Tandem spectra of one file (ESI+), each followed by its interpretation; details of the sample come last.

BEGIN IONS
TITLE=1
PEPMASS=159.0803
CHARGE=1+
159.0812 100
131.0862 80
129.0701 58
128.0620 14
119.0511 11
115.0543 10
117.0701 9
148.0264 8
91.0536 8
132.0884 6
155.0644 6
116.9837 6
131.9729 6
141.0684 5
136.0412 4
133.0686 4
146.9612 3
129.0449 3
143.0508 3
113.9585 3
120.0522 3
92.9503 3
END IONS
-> Composition C11H11O+; not identified further. (p = 1.00). Eluted at 2.2 min.

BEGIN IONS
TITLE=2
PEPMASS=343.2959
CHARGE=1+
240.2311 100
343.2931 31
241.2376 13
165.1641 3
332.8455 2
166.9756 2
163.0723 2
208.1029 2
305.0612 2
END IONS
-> Composition C19H39N2O3+; not identified further. Likely class: Carboxylic acids and derivatives. (p = 0.98). Eluted at 3.0 min.

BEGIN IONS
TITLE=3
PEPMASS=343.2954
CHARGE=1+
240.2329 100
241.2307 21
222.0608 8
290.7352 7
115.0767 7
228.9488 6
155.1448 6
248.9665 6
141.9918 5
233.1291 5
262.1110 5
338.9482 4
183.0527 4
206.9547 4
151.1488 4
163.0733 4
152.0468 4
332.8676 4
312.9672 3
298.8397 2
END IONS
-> Composition C19H39N2O3+; not identified further. (p = 0.95). Eluted at 3.1 min.

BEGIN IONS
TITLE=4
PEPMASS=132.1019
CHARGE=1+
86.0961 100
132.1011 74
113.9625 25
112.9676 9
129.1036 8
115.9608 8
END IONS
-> Likely formula C6H13NO2 ([M+H]+, ion C6H14NO2+). (p = 0.97). Eluted at 3.5 min.
Structure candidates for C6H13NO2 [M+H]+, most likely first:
  Isoleucine, CCC(C)C(N)C(=O)O, p=0.26
  Leucine, CC(C)CC(N)C(=O)O, p=0.04
  none of these, p=0.70

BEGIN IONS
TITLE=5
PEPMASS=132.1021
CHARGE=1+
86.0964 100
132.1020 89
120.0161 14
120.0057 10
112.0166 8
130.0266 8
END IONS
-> Likely formula C6H13NO2 ([M+H]+, ion C6H14NO2+). (p = 0.97). Eluted at 4.6 min.
Structure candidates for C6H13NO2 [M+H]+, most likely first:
  Isoleucine, CCC(C)C(N)C(=O)O, p=0.26
  Leucine, CC(C)CC(N)C(=O)O, p=0.05
  none of these, p=0.69

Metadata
Instrument: maXis
Sample metadata: run type: blank
Data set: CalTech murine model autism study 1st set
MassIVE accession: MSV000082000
